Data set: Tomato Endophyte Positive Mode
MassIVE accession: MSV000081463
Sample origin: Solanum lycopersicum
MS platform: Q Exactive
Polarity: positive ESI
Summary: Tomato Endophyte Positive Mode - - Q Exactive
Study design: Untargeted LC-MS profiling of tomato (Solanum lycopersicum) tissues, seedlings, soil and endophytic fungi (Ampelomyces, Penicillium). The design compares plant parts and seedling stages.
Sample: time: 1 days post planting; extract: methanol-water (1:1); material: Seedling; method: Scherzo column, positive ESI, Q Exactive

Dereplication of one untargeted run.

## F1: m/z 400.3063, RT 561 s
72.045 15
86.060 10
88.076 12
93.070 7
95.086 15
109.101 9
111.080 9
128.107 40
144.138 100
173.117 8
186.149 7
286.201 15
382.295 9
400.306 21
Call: C22H42NO5+; most likely C22H41NO5 as [M+H]+. No structure assigned. (p = 0.77).
Annotated peaks: m/z 72.045 C3H6NO+; m/z 86.060 C4H8NO+; m/z 88.076 C4H10NO+; m/z 93.070 C7H9+; m/z 95.086 C7H11+; m/z 109.101 C8H13+; m/z 111.080 C7H11O+; m/z 128.107 C7H14NO+; m/z 144.138 C8H18NO+; m/z 173.117 C9H17O3+; m/z 186.149 C10H20NO2+; m/z 286.201 C15H28NO4+; m/z 382.295 C22H40NO4+ loss of H2O; m/z 400.306 C22H42NO5+ precursor

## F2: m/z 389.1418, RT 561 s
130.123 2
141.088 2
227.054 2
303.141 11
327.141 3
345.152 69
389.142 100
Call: C15H26NaO10+; most likely C15H26O10 as [M+Na]+. No structure assigned. Likely class: Fatty Acyls. (p = 0.95).
Annotated peaks: m/z 303.141 C12H24NaO7+ loss of C3H2O3; m/z 327.141 C14H24NaO7+ loss of CH2O3; m/z 345.152 C14H26NaO8+ loss of CO2; m/z 389.142 C15H26NaO10+ precursor

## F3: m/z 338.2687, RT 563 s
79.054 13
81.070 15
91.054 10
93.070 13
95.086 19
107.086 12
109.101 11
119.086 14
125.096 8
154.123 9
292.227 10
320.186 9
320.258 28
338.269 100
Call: Ion formula C20H36NO3+; adduct and structure open. (p = 1.00).
Annotated peaks: m/z 79.054 C6H7+; m/z 81.070 C6H9+; m/z 91.054 C7H7+; m/z 93.070 C7H9+; m/z 95.086 C7H11+; m/z 107.086 C8H11+; m/z 109.101 C8H13+; m/z 119.086 C9H11+; m/z 125.096 C8H13O+; m/z 154.123 C9H16NO+; m/z 292.227 C18H30NO2+ loss of C2H6O; m/z 320.258 C20H34NO2+ loss of H2O; m/z 338.269 C20H36NO3+ precursor

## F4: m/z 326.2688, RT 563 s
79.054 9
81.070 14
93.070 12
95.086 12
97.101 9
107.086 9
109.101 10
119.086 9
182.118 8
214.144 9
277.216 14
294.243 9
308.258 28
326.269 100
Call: Ion formula C19H36NO3+; adduct and structure open. (p = 0.99).
Annotated peaks: m/z 79.054 C6H7+; m/z 81.070 C6H9+; m/z 93.070 C7H9+; m/z 95.086 C7H11+; m/z 97.101 C7H13+; m/z 107.086 C8H11+; m/z 109.101 C8H13+; m/z 119.086 C9H11+; m/z 182.118 C10H16NO2+; m/z 214.144 C11H20NO3+; m/z 277.216 C18H29O2+ loss of CH7NO; m/z 294.243 C18H32NO2+ loss of CH4O; m/z 308.258 C19H34NO2+ loss of H2O; m/z 326.269 C19H36NO3+ precursor

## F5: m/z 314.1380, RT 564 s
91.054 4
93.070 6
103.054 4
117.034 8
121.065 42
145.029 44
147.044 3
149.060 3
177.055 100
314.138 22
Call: Putatively feruloyltyramine (C18H19NO4, [M+H]+): c1(O)ccc(CCNC(=O)C=Cc2ccc(O)c(OC)c2)cc1. Compound class: Phenols.
Annotated peaks: m/z 91.054 C7H7+ benzyl/tropylium; m/z 93.070 C7H9+; m/z 103.054 C8H7+; m/z 117.034 C8H5O+; m/z 121.065 C8H9O+ (piece *CCc1ccc(O)cc1); m/z 145.029 C9H5O2+; m/z 147.044 C9H7O2+ coumaroyl acylium; m/z 149.060 C9H9O2+ (piece *C=Cc1ccc(O)c(OC)c1); m/z 177.055 C10H9O3+ feruloyl acylium; m/z 314.138 C18H20NO4+ precursor

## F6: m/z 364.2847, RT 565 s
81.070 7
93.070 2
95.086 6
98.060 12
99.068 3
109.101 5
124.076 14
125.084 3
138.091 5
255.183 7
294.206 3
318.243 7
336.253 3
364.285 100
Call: Ion formula C22H38NO3+; adduct and structure open. (p = 0.99).
Annotated peaks: m/z 81.070 C6H9+; m/z 93.070 C7H9+; m/z 95.086 C7H11+; m/z 98.060 C5H8NO+; m/z 109.101 C8H13+; m/z 124.076 C7H10NO+; m/z 138.091 C8H12NO+; m/z 294.206 C17H28NO3+ loss of C5H10; m/z 318.243 C20H32NO2+ loss of C2H6O; m/z 336.253 C20H34NO3+ loss of C2H4; m/z 364.285 C22H38NO3+ precursor

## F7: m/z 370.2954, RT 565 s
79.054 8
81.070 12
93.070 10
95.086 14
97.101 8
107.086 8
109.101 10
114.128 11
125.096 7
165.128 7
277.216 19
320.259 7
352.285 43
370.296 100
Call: Ion formula C21H40NO4+; adduct and structure open. (p = 0.98).
Annotated peaks: m/z 79.054 C6H7+; m/z 81.070 C6H9+; m/z 93.070 C7H9+; m/z 95.086 C7H11+; m/z 97.101 C7H13+; m/z 107.086 C8H11+; m/z 109.101 C8H13+; m/z 114.128 C7H16N+; m/z 125.096 C8H13O+; m/z 165.128 C11H17O+; m/z 277.216 C18H29O2+ loss of C3H11NO2; m/z 320.259 C20H34NO2+ loss of CH6O2; m/z 352.285 C21H38NO3+ loss of H2O; m/z 370.296 C21H40NO4+ precursor

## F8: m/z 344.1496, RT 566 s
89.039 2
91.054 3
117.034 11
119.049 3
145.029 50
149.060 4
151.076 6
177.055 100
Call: Putatively n-feruloyl-3-methoxytyramine (C19H21NO5, [M+H]+): COc1cc(C=CC(O)=NCCc2ccc(O)c(OC)c2)ccc1O. (Phenylpropanoids and polyketides > Cinnamic acids and derivatives).
Annotated peaks: m/z 117.034 C8H5O+; m/z 119.049 C8H7O+; m/z 145.029 C9H5O2+; m/z 149.060 C9H9O2+; m/z 151.076 C9H11O2+; m/z 177.055 C10H9O3+

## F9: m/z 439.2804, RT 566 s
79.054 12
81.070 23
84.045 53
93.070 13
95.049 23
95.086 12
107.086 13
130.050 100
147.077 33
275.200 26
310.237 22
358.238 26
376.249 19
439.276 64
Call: Not annotated.

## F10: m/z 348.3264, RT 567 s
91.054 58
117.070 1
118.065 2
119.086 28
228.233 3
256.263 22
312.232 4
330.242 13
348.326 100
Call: Ion formula C23H42NO+; adduct and structure open. Likely class: Benzene and substituted derivatives. (p = 0.99).
Annotated peaks: m/z 91.054 C7H7+; m/z 119.086 C9H11+; m/z 228.233 C14H30NO+; m/z 256.263 C16H34NO+ loss of C7H8; m/z 348.326 C23H42NO+ precursor

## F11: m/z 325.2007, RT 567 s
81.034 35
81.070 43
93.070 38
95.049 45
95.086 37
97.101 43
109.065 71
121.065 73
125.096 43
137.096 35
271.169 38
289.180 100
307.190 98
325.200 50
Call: Ion formula C18H29O5+; adduct and structure open. (p = 1.00).
Annotated peaks: m/z 81.034 C5H5O+; m/z 81.070 C6H9+; m/z 93.070 C7H9+; m/z 95.049 C6H7O+; m/z 95.086 C7H11+; m/z 97.101 C7H13+; m/z 109.065 C7H9O+; m/z 121.065 C8H9O+; m/z 125.096 C8H13O+; m/z 137.096 C9H13O+; m/z 271.169 C18H23O2+ loss of 3 H2O; m/z 289.180 C18H25O3+ loss of 2 H2O; m/z 307.190 C18H27O4+ loss of H2O; m/z 325.200 C18H29O5+ precursor

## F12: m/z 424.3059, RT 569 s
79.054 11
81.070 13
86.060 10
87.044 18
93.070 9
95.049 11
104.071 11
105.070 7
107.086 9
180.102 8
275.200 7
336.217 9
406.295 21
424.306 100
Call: Ion formula C24H42NO5+; adduct and structure open. (p = 0.92).
Annotated peaks: m/z 79.054 C6H7+; m/z 81.070 C6H9+; m/z 86.060 C4H8NO+; m/z 87.044 C4H7O2+; m/z 93.070 C7H9+; m/z 95.049 C6H7O+; m/z 104.071 C4H10NO2+; m/z 105.070 C8H9+; m/z 107.086 C8H11+; m/z 180.102 C10H14NO2+; m/z 275.200 C18H27O2+; m/z 336.217 C19H30NO4+ loss of C5H12O; m/z 406.295 C24H40NO4+ loss of H2O; m/z 424.306 C24H42NO5+ precursor

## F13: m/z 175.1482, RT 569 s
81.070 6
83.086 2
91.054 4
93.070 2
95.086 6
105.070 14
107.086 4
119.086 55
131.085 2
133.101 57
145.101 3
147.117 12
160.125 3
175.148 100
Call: Ion formula C13H19+; adduct and structure open. (p = 1.00).
Ranked candidates for C13H20O [M+H-H2O]+: 2,5,5-trimethyl-1,3,6,7-tetrahydronaphthalen-2-ol, CC1(O)CC=C2C(=CCCC2(C)C)C1, p=0.12; CC1=CC2=CC(O)CC(C)(C)C2CC1 (in silico), p=0.03; none of these, p=0.85
Annotated peaks: m/z 81.070 C6H9+ loss of C7H10; m/z 91.054 C7H7+ loss of C6H12; m/z 95.086 C7H11+ loss of C6H8; m/z 105.070 C8H9+ loss of C5H10; m/z 107.086 C8H11+ loss of C5H8; m/z 119.086 C9H11+ loss of C4H8; m/z 133.101 C10H13+ loss of C3H6; m/z 145.101 C11H13+ loss of C2H6; m/z 147.117 C11H15+ loss of C2H4; m/z 175.148 C13H19+ precursor

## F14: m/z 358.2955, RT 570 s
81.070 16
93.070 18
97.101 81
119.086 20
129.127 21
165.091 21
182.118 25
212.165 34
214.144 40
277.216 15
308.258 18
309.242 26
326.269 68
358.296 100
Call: Ion formula C20H40NO4+; adduct and structure open. (p = 0.98).
Annotated peaks: m/z 81.070 C6H9+; m/z 93.070 C7H9+; m/z 97.101 C7H13+; m/z 119.086 C9H11+; m/z 129.127 C8H17O+; m/z 165.091 C10H13O2+; m/z 182.118 C10H16NO2+; m/z 212.165 C12H22NO2+; m/z 214.144 C11H20NO3+; m/z 277.216 C18H29O2+ loss of C2H11NO2; m/z 308.258 C19H34NO2+ loss of CH6O2; m/z 309.242 C19H33O3+ loss of CH7NO; m/z 326.269 C19H36NO3+ loss of CH4O; m/z 358.296 C20H40NO4+ precursor

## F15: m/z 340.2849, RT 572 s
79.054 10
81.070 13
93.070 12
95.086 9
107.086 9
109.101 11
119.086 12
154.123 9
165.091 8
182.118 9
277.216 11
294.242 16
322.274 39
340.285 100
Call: Ion formula C20H38NO3+; adduct and structure open. (p = 1.00).
Annotated peaks: m/z 79.054 C6H7+; m/z 81.070 C6H9+; m/z 93.070 C7H9+; m/z 95.086 C7H11+; m/z 107.086 C8H11+; m/z 109.101 C8H13+; m/z 119.086 C9H11+; m/z 154.123 C9H16NO+; m/z 165.091 C10H13O2+; m/z 182.118 C10H16NO2+; m/z 277.216 C18H29O2+ loss of C2H9NO; m/z 294.242 C18H32NO2+ loss of C2H6O; m/z 322.274 C20H36NO2+ loss of H2O; m/z 340.285 C20H38NO3+ precursor

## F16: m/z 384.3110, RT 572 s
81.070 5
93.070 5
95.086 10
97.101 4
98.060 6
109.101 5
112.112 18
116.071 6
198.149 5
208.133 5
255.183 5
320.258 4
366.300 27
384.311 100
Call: Ion formula C22H42NO4+; adduct and structure open. (p = 0.94).
Annotated peaks: m/z 81.070 C6H9+; m/z 93.070 C7H9+; m/z 95.086 C7H11+; m/z 97.101 C7H13+; m/z 98.060 C5H8NO+; m/z 109.101 C8H13+; m/z 112.112 C7H14N+; m/z 116.071 C5H10NO2+; m/z 198.149 C11H20NO2+; m/z 208.133 C12H18NO2+; m/z 320.258 C20H34NO2+ loss of C2H8O2; m/z 366.300 C22H40NO3+ loss of H2O; m/z 384.311 C22H42NO4+ precursor

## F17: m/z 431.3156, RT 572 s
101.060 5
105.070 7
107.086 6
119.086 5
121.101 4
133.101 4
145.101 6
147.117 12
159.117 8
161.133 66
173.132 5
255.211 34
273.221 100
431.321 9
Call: Ion formula C27H43O4+; adduct and structure open. Likely class: Steroids and steroid derivatives. (p = 1.00).
Annotated peaks: m/z 101.060 C5H9O2+; m/z 105.070 C8H9+; m/z 107.086 C8H11+; m/z 119.086 C9H11+; m/z 121.101 C9H13+; m/z 133.101 C10H13+; m/z 145.101 C11H13+; m/z 147.117 C11H15+; m/z 159.117 C12H15+; m/z 161.133 C12H17+; m/z 173.132 C13H17+; m/z 255.211 C19H27+; m/z 273.221 C19H29O+; m/z 431.321 C27H43O4+ precursor

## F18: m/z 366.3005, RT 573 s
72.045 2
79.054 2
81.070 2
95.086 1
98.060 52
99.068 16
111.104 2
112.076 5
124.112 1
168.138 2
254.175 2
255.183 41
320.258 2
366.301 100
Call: Best ion formula, uncertain: C22H40NO3+. (p = 0.78).
Annotated peaks: m/z 81.070 C6H9+; m/z 98.060 C5H8NO+; m/z 112.076 C6H10NO+; m/z 366.301 C22H40NO3+ precursor

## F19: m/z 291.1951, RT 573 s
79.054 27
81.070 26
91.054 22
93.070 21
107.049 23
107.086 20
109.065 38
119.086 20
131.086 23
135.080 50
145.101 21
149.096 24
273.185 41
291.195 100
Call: Ion formula C18H27O3+; adduct and structure open. (p = 1.00).
Annotated peaks: m/z 79.054 C6H7+; m/z 81.070 C6H9+; m/z 91.054 C7H7+; m/z 93.070 C7H9+; m/z 107.049 C7H7O+; m/z 107.086 C8H11+; m/z 109.065 C7H9O+; m/z 119.086 C9H11+; m/z 131.086 C10H11+; m/z 135.080 C9H11O+; m/z 145.101 C11H13+; m/z 149.096 C10H13O+; m/z 273.185 C18H25O2+ loss of H2O; m/z 291.195 C18H27O3+ precursor

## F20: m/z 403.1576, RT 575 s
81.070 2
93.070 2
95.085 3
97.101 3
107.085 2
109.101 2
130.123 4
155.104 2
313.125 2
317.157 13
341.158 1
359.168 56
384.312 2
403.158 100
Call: C16H28NaO10+; most likely C16H28O10 as [M+Na]+. No structure assigned. (p = 0.95).
Annotated peaks: m/z 95.085 C7H11+; m/z 97.101 C7H13+; m/z 317.157 C13H26NaO7+ loss of C3H2O3; m/z 359.168 C15H28NaO8+ loss of CO2; m/z 403.158 C16H28NaO10+ precursor

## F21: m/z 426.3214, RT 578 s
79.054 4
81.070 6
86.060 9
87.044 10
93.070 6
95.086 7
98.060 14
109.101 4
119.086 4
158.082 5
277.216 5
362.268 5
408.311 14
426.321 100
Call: Ion formula C24H44NO5+; adduct and structure open. (p = 0.92).
Annotated peaks: m/z 79.054 C6H7+; m/z 81.070 C6H9+; m/z 86.060 C4H8NO+; m/z 87.044 C4H7O2+; m/z 93.070 C7H9+; m/z 95.086 C7H11+; m/z 98.060 C5H8NO+; m/z 109.101 C8H13+; m/z 119.086 C9H11+; m/z 158.082 C7H12NO3+; m/z 277.216 C18H29O2+; m/z 362.268 C22H36NO3+ loss of C2H8O2; m/z 408.311 C24H42NO4+ loss of H2O; m/z 426.321 C24H44NO5+ precursor

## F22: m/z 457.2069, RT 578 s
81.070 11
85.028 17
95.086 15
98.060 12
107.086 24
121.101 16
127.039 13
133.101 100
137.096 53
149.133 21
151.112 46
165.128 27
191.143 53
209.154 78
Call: C22H33O10+; most likely C22H32O10 as [M+H]+. No structure assigned. Likely class: Fatty Acyls. (p = 0.94).
Ranked candidates for C22H32O10 [M+H]+: CC1=CC(=O)CC(C)(C)C1C=CC(C)OC1OC(COC(=O)CC(=O)O)C(O)C(O)C1O (in silico), p=0.19; none of these, p=0.81
Annotated peaks: m/z 81.070 C6H9+; m/z 85.028 C4H5O2+; m/z 95.086 C7H11+; m/z 107.086 C8H11+; m/z 121.101 C9H13+; m/z 127.039 C6H7O3+; m/z 133.101 C10H13+; m/z 137.096 C9H13O+; m/z 149.133 C11H17+; m/z 151.112 C10H15O+; m/z 165.128 C11H17O+; m/z 191.143 C13H19O+; m/z 209.154 C13H21O2+

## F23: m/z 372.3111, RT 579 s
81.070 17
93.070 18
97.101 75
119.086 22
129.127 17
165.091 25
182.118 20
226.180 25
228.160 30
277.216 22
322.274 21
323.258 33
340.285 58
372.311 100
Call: Ion formula C21H42NO4+; adduct and structure open. (p = 0.97).
Annotated peaks: m/z 81.070 C6H9+; m/z 93.070 C7H9+; m/z 97.101 C7H13+; m/z 119.086 C9H11+; m/z 129.127 C8H17O+; m/z 165.091 C10H13O2+; m/z 182.118 C10H16NO2+; m/z 226.180 C13H24NO2+; m/z 228.160 C12H22NO3+; m/z 277.216 C18H29O2+ loss of C3H13NO2; m/z 322.274 C20H36NO2+ loss of CH6O2; m/z 323.258 C20H35O3+ loss of CH7NO; m/z 340.285 C20H38NO3+ loss of CH4O; m/z 372.311 C21H42NO4+ precursor

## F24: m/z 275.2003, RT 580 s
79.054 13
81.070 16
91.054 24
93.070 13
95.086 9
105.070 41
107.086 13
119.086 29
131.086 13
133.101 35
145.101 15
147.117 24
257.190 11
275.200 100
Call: Ion formula C18H27O2+; adduct and structure open. Likely class: Fatty Acyls. (p = 1.00).
Annotated peaks: m/z 79.054 C6H7+; m/z 81.070 C6H9+; m/z 91.054 C7H7+; m/z 93.070 C7H9+; m/z 95.086 C7H11+; m/z 105.070 C8H9+; m/z 107.086 C8H11+; m/z 119.086 C9H11+; m/z 131.086 C10H11+; m/z 133.101 C10H13+; m/z 145.101 C11H13+; m/z 147.117 C11H15+; m/z 257.190 C18H25O+ loss of H2O; m/z 275.200 C18H27O2+ precursor

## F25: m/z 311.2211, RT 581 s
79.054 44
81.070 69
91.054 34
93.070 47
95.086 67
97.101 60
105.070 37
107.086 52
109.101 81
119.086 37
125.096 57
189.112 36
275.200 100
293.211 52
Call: Ion formula C18H31O4+; adduct and structure open. Likely class: Fatty Acyls. (p = 1.00).
Annotated peaks: m/z 79.054 C6H7+; m/z 81.070 C6H9+; m/z 91.054 C7H7+; m/z 93.070 C7H9+; m/z 95.086 C7H11+; m/z 97.101 C7H13+; m/z 105.070 C8H9+; m/z 107.086 C8H11+; m/z 109.101 C8H13+; m/z 119.086 C9H11+; m/z 125.096 C8H13O+; m/z 189.112 C9H17O4+; m/z 275.200 C18H27O2+ loss of 2 H2O; m/z 293.211 C18H29O3+ loss of H2O

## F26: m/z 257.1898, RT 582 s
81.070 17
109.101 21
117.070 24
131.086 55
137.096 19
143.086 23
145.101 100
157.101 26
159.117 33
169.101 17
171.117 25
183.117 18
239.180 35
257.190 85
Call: Ion formula C18H25O+; adduct and structure open. (p = 1.00).
Annotated peaks: m/z 81.070 C6H9+; m/z 109.101 C8H13+; m/z 117.070 C9H9+; m/z 131.086 C10H11+; m/z 137.096 C9H13O+; m/z 143.086 C11H11+; m/z 145.101 C11H13+; m/z 157.101 C12H13+; m/z 159.117 C12H15+ loss of C6H10O; m/z 169.101 C13H13+ loss of C5H12O; m/z 171.117 C13H15+ loss of C5H10O; m/z 183.117 C14H15+ loss of C4H10O; m/z 239.180 C18H23+ loss of H2O; m/z 257.190 C18H25O+ precursor

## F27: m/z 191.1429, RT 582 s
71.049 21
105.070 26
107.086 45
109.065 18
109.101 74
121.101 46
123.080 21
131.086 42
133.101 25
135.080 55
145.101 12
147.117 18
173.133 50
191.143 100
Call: Ion formula C13H19O+; adduct and structure open. (p = 1.00) May be an in-source fragment of F22.
Annotated peaks: m/z 71.049 C4H7O+; m/z 105.070 C8H9+ loss of C5H10O; m/z 107.086 C8H11+ loss of C5H8O; m/z 109.065 C7H9O+ loss of C6H10; m/z 109.101 C8H13+ loss of C5H6O; m/z 121.101 C9H13+ loss of C4H6O; m/z 123.080 C8H11O+ loss of C5H8; m/z 131.086 C10H11+ loss of C3H8O; m/z 133.101 C10H13+ loss of C3H6O; m/z 135.080 C9H11O+ loss of C4H8; m/z 145.101 C11H13+ loss of C2H6O; m/z 147.117 C11H15+ loss of C2H4O; m/z 173.133 C13H17+ loss of H2O; m/z 191.143 C13H19O+ precursor

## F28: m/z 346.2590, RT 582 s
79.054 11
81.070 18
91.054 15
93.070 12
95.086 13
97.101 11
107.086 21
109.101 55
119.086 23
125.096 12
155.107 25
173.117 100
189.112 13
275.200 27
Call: C18H36NO5+; most likely C18H32O5 as [M+NH4]+. No structure assigned. Likely class: Fatty Acyls. (p = 0.95).
Annotated peaks: m/z 79.054 C6H7+; m/z 81.070 C6H9+; m/z 91.054 C7H7+; m/z 93.070 C7H9+; m/z 95.086 C7H11+; m/z 97.101 C7H13+; m/z 107.086 C8H11+; m/z 109.101 C8H13+; m/z 119.086 C9H11+; m/z 125.096 C8H13O+; m/z 155.107 C9H15O2+; m/z 173.117 C9H17O3+; m/z 189.112 C9H17O4+; m/z 275.200 C18H27O2+ loss of H9NO3

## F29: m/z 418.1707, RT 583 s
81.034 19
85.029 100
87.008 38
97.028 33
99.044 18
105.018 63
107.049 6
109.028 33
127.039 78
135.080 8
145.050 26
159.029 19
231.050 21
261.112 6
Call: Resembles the [M+NH4]+ spectrum of a known compound (Cc1cc(OC2OC(COC(=O)CC(=O)O)C(O)C(O)C2O)c(C(C)C)cc1O, m/z 432.1864); the precursor differs by -CH2. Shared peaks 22, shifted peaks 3. Likely C18H24O10, observed as [M+NH4]+. Likely change: one CH2 fewer (demethylated form or lower homolog). The link is tentative.
Annotated peaks: m/z 81.034 C5H5O+; m/z 85.029 C4H5O2+; m/z 87.008 C3H3O3+; m/z 97.028 C5H5O2+; m/z 99.044 C5H7O2+; m/z 105.018 C3H5O4+; m/z 109.028 C6H5O2+; m/z 127.039 C6H7O3+; m/z 135.080 C9H11O+; m/z 145.050 C6H9O4+; m/z 159.029 C6H7O5+; m/z 231.050 C9H11O7+

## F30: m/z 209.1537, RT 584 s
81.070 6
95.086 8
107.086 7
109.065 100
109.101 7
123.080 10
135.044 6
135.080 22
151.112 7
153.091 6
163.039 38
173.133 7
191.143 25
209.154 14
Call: Ion formula C13H21O2+; adduct and structure open. (p = 1.00).
Annotated peaks: m/z 81.070 C6H9+; m/z 95.086 C7H11+; m/z 107.086 C8H11+; m/z 109.065 C7H9O+; m/z 109.101 C8H13+; m/z 123.080 C8H11O+ loss of C5H10O; m/z 135.080 C9H11O+ loss of C4H10O; m/z 151.112 C10H15O+ loss of C3H6O; m/z 153.091 C9H13O2+ loss of C4H8; m/z 173.133 C13H17+ loss of 2 H2O; m/z 191.143 C13H19O+ loss of H2O; m/z 209.154 C13H21O2+ precursor
